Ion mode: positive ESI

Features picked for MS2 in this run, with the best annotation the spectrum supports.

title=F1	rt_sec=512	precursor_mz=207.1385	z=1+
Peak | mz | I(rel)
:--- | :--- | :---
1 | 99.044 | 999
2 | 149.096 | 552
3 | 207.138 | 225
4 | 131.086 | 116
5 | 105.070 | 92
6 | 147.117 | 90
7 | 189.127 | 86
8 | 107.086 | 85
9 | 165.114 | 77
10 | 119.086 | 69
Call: Composition C13H19O2+; not identified further. (p = 0.99).
Peaks: m/z 99.044 C5H7O2+ (C8H12 lost); m/z 105.070 C8H9+ (C5H10O2 lost); m/z 107.086 C8H11+ (C5H8O2 lost); m/z 119.086 C9H11+ (C4H8O2 lost); m/z 131.086 C10H11+ (C3H8O2 lost); m/z 147.117 C11H15+ (C2H4O2 lost); m/z 149.096 C10H13O+ (C3H6O lost); m/z 189.127 C13H17O+ (H2O lost); m/z 207.138 C13H19O2+ precursor

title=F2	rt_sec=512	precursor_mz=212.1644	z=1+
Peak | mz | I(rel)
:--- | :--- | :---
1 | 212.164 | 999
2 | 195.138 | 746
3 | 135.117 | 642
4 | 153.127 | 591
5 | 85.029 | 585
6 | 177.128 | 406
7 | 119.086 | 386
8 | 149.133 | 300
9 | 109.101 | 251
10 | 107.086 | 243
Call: Composition C12H22NO2+; not identified further. (p = 0.96).
Peaks: m/z 85.029 C4H5O2+ (C8H17N lost); m/z 107.086 C8H11+ (C4H11NO2 lost); m/z 109.101 C8H13+ (C4H9NO2 lost); m/z 119.086 C9H11+ (C3H11NO2 lost); m/z 135.117 C10H15+ (C2H7NO2 lost); m/z 149.133 C11H17+ (CH5NO2 lost); m/z 153.127 C10H17O+ (C2H5NO lost); m/z 177.128 C12H17O+ (H2O + NH3 lost); m/z 195.138 C12H19O2+ (NH3 lost); m/z 212.164 C12H22NO2+ precursor

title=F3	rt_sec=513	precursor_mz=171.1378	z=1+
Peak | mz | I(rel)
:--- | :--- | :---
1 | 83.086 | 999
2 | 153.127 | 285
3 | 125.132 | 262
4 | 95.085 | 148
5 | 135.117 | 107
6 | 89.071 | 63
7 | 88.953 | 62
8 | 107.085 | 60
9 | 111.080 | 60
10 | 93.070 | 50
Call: Ion C10H19O2+, likely [M+H]+ of C10H18O2; structure open. Likely class: Lactones. (p = 0.97).
Peaks: m/z 83.086 C6H11+ (C4H8O2 lost); m/z 93.070 C7H9+ (C3H10O2 lost); m/z 95.085 C7H11+ (C3H8O2 lost); m/z 107.085 C8H11+ (C2H8O2 lost); m/z 111.080 C7H11O+ (C3H8O lost); m/z 125.132 C9H17+ (CH2O2 lost); m/z 135.117 C10H15+ (2 H2O lost); m/z 153.127 C10H17O+ (H2O lost)

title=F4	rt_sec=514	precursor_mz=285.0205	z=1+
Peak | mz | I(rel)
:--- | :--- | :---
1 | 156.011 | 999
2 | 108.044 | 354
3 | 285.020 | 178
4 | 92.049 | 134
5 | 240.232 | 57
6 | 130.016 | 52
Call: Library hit: Sulfachloropyridazine; C10H9ClN4O2S; [M+H]+; Nc1ccc(S(=O)(=O)Nc2ccc(Cl)nn2)cc1. Belongs to Benzenoids > Benzene and substituted derivatives.
Peaks: m/z 92.049 C6H6N+ (piece *c1ccc(N)cc1); m/z 108.044 C6H6NO+ (C4H4ClN3OS lost); m/z 130.016 C4H5ClN3+ (piece *Nc1ccc(Cl)nn1); m/z 156.011 C6H6NO2S+ (piece *S(=O)(=O)c1ccc(N)cc1); m/z 285.020 C10H10ClN4O2S+ precursor

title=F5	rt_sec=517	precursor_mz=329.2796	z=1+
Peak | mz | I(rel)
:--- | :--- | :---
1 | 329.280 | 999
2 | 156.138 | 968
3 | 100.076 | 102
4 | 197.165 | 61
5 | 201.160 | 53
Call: Ion C18H37N2O3+, likely [M+H]+ of C18H36N2O3; structure open. (p = 0.82).
Peaks: m/z 100.076 C5H10NO+; m/z 156.138 C9H18NO+ (C9H19NO2 lost); m/z 197.165 C11H21N2O+ (C7H16O2 lost); m/z 201.160 C10H21N2O2+ (C8H16O lost); m/z 329.280 C18H37N2O3+ precursor

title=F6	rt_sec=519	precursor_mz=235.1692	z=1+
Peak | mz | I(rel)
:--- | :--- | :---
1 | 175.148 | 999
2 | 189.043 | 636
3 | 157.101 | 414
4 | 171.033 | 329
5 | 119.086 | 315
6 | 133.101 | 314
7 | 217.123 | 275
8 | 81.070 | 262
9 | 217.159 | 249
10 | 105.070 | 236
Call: Composition C15H23O2+; not identified further. (p = 1.00).
Peaks: m/z 81.070 C6H9+ (C9H14O2 lost); m/z 105.070 C8H9+ (C7H14O2 lost); m/z 119.086 C9H11+ (C6H12O2 lost); m/z 133.101 C10H13+ (C5H10O2 lost); m/z 157.101 C12H13+ (C3H10O2 lost); m/z 175.148 C13H19+ (C2H4O2 lost); m/z 217.159 C15H21O+ (H2O lost)

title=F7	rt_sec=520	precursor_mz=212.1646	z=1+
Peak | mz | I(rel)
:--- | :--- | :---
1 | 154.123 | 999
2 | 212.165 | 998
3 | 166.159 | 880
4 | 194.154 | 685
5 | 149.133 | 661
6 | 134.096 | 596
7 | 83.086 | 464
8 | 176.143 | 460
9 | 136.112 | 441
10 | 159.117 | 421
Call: Composition C12H22NO2+; not identified further. (p = 1.00).
Peaks: m/z 83.086 C6H11+ (C6H11NO2 lost); m/z 134.096 C9H12N+ (C3H10O2 lost); m/z 136.112 C9H14N+ (C3H8O2 lost); m/z 149.133 C11H17+ (CH5NO2 lost); m/z 154.123 C9H16NO+ (C3H6O lost); m/z 159.117 C12H15+ (2 H2O + NH3 lost); m/z 166.159 C11H20N+ (CH2O2 lost); m/z 176.143 C12H18N+ (2 H2O lost); m/z 194.154 C12H20NO+ (H2O lost); m/z 212.165 C12H22NO2+ precursor

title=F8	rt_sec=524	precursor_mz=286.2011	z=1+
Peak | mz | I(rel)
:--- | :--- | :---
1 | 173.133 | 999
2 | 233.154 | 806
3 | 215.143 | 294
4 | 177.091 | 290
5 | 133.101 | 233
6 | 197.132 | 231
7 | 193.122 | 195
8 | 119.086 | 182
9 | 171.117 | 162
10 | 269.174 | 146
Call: Composition C15H28NO4+; not identified further. (p = 1.00).
Peaks: m/z 119.086 C9H11+ (C6H17NO4 lost); m/z 133.101 C10H13+ (C5H15NO4 lost); m/z 171.117 C13H15+ (C2H13NO4 lost); m/z 173.133 C13H17+ (C2H11NO4 lost); m/z 193.122 C12H17O2+ (C3H11NO2 lost); m/z 197.132 C15H17+ (H11NO4 lost); m/z 215.143 C15H19O+ (H9NO3 lost); m/z 233.154 C15H21O2+ (2 H2O + NH3 lost); m/z 269.174 C15H25O4+ (NH3 lost)

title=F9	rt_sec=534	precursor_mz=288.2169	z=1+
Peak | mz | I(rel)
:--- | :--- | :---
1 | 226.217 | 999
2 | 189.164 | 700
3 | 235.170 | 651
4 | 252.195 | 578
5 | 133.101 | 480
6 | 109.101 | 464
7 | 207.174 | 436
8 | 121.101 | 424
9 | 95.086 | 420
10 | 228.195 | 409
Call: Composition C15H30NO4+; not identified further. (p = 0.98).
Peaks: m/z 95.086 C7H11+ (C8H19NO4 lost); m/z 109.101 C8H13+ (C7H17NO4 lost); m/z 121.101 C9H13+ (C6H17NO4 lost); m/z 133.101 C10H13+ (C5H17NO4 lost); m/z 189.164 C14H21+ (CH9NO4 lost); m/z 207.174 C14H23O+ (CH7NO3 lost); m/z 226.217 C14H28NO+ (CH2O3 lost); m/z 228.195 C13H26NO2+ (C2H4O2 lost); m/z 235.170 C15H23O2+ (2 H2O + NH3 lost); m/z 252.195 C15H26NO2+ (2 H2O lost)

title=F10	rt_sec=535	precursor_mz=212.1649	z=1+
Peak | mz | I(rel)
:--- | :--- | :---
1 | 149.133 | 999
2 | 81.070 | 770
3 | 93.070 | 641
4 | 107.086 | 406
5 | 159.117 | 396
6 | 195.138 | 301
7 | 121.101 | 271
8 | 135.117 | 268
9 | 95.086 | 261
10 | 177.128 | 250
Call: Composition C12H22NO2+; not identified further. (p = 1.00).
Peaks: m/z 81.070 C6H9+ (C6H13NO2 lost); m/z 93.070 C7H9+ (C5H13NO2 lost); m/z 95.086 C7H11+ (C5H11NO2 lost); m/z 107.086 C8H11+ (C4H11NO2 lost); m/z 121.101 C9H13+ (C3H9NO2 lost); m/z 135.117 C10H15+ (C2H7NO2 lost); m/z 149.133 C11H17+ (CH5NO2 lost); m/z 159.117 C12H15+ (2 H2O + NH3 lost); m/z 177.128 C12H17O+ (H2O + NH3 lost); m/z 195.138 C12H19O2+ (NH3 lost)

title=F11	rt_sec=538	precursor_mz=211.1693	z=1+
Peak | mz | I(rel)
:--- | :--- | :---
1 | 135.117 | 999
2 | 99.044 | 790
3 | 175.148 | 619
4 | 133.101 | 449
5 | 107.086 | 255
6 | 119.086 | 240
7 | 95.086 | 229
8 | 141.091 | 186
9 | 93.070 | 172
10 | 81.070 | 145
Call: Ion C13H23O2+, likely [M+H]+ of C13H22O2; structure open. (p = 0.97).
Peaks: m/z 81.070 C6H9+ (C7H14O2 lost); m/z 93.070 C7H9+ (C6H14O2 lost); m/z 95.086 C7H11+ (C6H12O2 lost); m/z 99.044 C5H7O2+ (C8H16 lost); m/z 107.086 C8H11+ (C5H12O2 lost); m/z 133.101 C10H13+ (C3H10O2 lost); m/z 135.117 C10H15+ (C3H8O2 lost); m/z 141.091 C8H13O2+ (C5H10 lost); m/z 175.148 C13H19+ (2 H2O lost)

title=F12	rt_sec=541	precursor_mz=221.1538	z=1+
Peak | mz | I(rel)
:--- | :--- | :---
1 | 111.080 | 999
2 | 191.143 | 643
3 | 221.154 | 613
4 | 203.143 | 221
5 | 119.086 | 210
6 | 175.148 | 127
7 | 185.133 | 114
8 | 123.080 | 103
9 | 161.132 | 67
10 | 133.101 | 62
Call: Composition C14H21O2+; not identified further. (p = 1.00).
Peaks: m/z 111.080 C7H11O+ (C7H10O lost); m/z 119.086 C9H11+ (C5H10O2 lost); m/z 123.080 C8H11O+ (C6H10O lost); m/z 133.101 C10H13+ (C4H8O2 lost); m/z 161.132 C12H17+ (C2H4O2 lost); m/z 175.148 C13H19+ (CH2O2 lost); m/z 185.133 C14H17+ (2 H2O lost); m/z 191.143 C13H19O+ (CH2O lost); m/z 203.143 C14H19O+ (H2O lost); m/z 221.154 C14H21O2+ precursor

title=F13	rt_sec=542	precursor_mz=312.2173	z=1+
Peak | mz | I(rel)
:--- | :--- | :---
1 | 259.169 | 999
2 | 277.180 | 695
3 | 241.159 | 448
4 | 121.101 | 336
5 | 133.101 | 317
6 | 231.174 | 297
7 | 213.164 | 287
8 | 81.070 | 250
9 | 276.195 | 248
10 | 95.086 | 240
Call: Composition C17H30NO4+; not identified further. (p = 0.99).
Peaks: m/z 81.070 C6H9+; m/z 95.086 C7H11+; m/z 121.101 C9H13+ (C8H17NO4 lost); m/z 133.101 C10H13+ (C7H17NO4 lost); m/z 213.164 C16H21+ (CH9NO4 lost); m/z 231.174 C16H23O+ (CH7NO3 lost); m/z 241.159 C17H21O+ (H9NO3 lost); m/z 259.169 C17H23O2+ (2 H2O + NH3 lost); m/z 276.195 C17H26NO2+ (2 H2O lost); m/z 277.180 C17H25O3+ (H2O + NH3 lost)

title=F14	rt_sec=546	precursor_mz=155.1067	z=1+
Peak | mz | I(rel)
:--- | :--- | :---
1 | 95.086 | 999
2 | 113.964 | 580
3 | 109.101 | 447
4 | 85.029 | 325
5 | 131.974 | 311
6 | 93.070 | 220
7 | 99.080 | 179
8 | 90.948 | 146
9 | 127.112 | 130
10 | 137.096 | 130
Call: Ion C9H15O2+, likely [M+H]+ of C9H14O2; structure open. (p = 0.91).
Peaks: m/z 85.029 C4H5O2+ (C5H10 lost); m/z 93.070 C7H9+ (C2H6O2 lost); m/z 95.086 C7H11+ (C2H4O2 lost); m/z 99.080 C6H11O+ (C3H4O lost); m/z 109.101 C8H13+ (CH2O2 lost); m/z 127.112 C8H15O+ (CO lost); m/z 137.096 C9H13O+ (H2O lost)
Possible structures for C9H14O2 [M+H]+ (probability): 5-pent-1-enyloxolan-2-one, CCCC=CC1CCC(=O)O1, p=7%; 5-(3-methylbut-1-enyl)oxolan-2-one, CC(C)C=CC1CCC(=O)O1, p=4%; not listed, p=89%

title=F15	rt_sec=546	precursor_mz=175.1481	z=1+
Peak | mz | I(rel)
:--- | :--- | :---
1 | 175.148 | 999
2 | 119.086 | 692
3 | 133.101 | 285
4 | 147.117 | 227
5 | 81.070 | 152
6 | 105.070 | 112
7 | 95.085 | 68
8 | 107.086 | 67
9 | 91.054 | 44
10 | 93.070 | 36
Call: Composition C13H19+; not identified further. (p = 1.00).
Peaks: m/z 81.070 C6H9+ (C7H10 lost); m/z 91.054 C7H7+ (C6H12 lost); m/z 93.070 C7H9+ (C6H10 lost); m/z 95.085 C7H11+ (C6H8 lost); m/z 105.070 C8H9+ (C5H10 lost); m/z 107.086 C8H11+ (C5H8 lost); m/z 119.086 C9H11+ (C4H8 lost); m/z 133.101 C10H13+ (C3H6 lost); m/z 147.117 C11H15+ (C2H4 lost); m/z 175.148 C13H19+ precursor
Possible structures for C13H20O [M+H-H2O]+ (probability): 2,5,5-trimethyl-1,3,6,7-tetrahydronaphthalen-2-ol, CC1(O)CC=C2C(=CCCC2(C)C)C1, p=12%; CC1=CC2=CC(O)CC(C)(C)C2CC1 (in silico), p=3%; not listed, p=85%

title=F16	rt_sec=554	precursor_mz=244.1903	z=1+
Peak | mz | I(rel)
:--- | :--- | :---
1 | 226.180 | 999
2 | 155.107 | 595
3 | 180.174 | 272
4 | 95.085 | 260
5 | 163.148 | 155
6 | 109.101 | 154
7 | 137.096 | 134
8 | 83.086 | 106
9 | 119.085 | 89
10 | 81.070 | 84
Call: Ion C13H26NO3+, likely [M+H]+ of C13H25NO3; structure open. Likely class: Fatty Acyls. (p = 0.94).
Peaks: m/z 81.070 C6H9+ (C7H17NO3 lost); m/z 83.086 C6H11+ (C7H15NO3 lost); m/z 95.085 C7H11+ (C6H15NO3 lost); m/z 109.101 C8H13+ (C5H13NO3 lost); m/z 119.085 C9H11+ (C4H15NO3 lost); m/z 155.107 C9H15O2+ (C4H11NO lost); m/z 163.148 C12H19+ (CH7NO3 lost); m/z 180.174 C12H22N+ (CH2O2 + H2O lost); m/z 226.180 C13H24NO2+ (H2O lost)
Possible structures for C13H25NO3 [M+H]+ (probability): 13-amino-13-oxotridecanoic acid, NC(=O)CCCCCCCCCCCC(=O)O (in silico), p=21%; not listed, p=79%

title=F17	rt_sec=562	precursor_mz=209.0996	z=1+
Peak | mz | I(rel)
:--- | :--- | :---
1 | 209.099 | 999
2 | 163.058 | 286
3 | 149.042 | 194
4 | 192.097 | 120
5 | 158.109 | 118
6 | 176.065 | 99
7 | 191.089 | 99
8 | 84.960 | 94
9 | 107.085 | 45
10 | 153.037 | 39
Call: Composition C12H17OS+; not identified further. (p = 0.99).
Peaks: m/z 107.085 C8H11+ (C4H6OS lost); m/z 149.042 C9H9S+ (C3H8O lost); m/z 153.037 C8H9OS+ (C4H8 lost); m/z 158.109 C12H14+•; m/z 163.058 C10H11S+ (C2H6O lost); m/z 176.065 C11H12S+•; m/z 191.089 C12H15S+ (H2O lost); m/z 192.097 C12H16S+•; m/z 209.099 C12H17OS+ precursor

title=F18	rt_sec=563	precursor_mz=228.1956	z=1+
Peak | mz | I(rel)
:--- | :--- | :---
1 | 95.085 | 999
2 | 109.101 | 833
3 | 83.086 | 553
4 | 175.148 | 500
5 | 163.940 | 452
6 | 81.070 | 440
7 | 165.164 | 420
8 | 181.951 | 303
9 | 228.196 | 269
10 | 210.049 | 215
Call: Composition C13H26NO2+; not identified further. (p = 1.00).
Peaks: m/z 81.070 C6H9+ (C7H17NO2 lost); m/z 83.086 C6H11+ (C7H15NO2 lost); m/z 95.085 C7H11+ (C6H15NO2 lost); m/z 109.101 C8H13+ (C5H13NO2 lost); m/z 165.164 C12H21+ (CH5NO2 lost); m/z 175.148 C13H19+ (2 H2O + NH3 lost); m/z 228.196 C13H26NO2+ precursor

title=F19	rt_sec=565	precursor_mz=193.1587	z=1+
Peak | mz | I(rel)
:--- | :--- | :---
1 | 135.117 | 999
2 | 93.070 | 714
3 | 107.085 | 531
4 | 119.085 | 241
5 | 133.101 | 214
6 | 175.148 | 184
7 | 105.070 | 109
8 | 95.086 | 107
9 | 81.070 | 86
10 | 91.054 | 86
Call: Composition C13H21O+; not identified further. (p = 1.00).
Peaks: m/z 81.070 C6H9+ (C7H12O lost); m/z 91.054 C7H7+ (C6H14O lost); m/z 93.070 C7H9+ (C6H12O lost); m/z 95.086 C7H11+ (C6H10O lost); m/z 105.070 C8H9+ (C5H12O lost); m/z 107.085 C8H11+ (C5H10O lost); m/z 119.085 C9H11+ (C4H10O lost); m/z 133.101 C10H13+ (C3H8O lost); m/z 135.117 C10H15+ (C3H6O lost); m/z 175.148 C13H19+ (H2O lost)

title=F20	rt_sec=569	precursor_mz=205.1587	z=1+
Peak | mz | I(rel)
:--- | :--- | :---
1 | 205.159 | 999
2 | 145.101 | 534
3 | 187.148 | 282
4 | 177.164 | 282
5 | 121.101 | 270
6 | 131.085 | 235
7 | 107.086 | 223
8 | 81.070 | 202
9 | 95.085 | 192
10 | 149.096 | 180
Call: Composition C14H21O+; not identified further. (p = 1.00).
Peaks: m/z 81.070 C6H9+ (C8H12O lost); m/z 95.085 C7H11+ (C7H10O lost); m/z 107.086 C8H11+ (C6H10O lost); m/z 121.101 C9H13+ (C5H8O lost); m/z 131.085 C10H11+ (C4H10O lost); m/z 145.101 C11H13+ (C3H8O lost); m/z 149.096 C10H13O+ (C4H8 lost); m/z 177.164 C13H21+ (CO lost); m/z 187.148 C14H19+ (H2O lost); m/z 205.159 C14H21O+ precursor
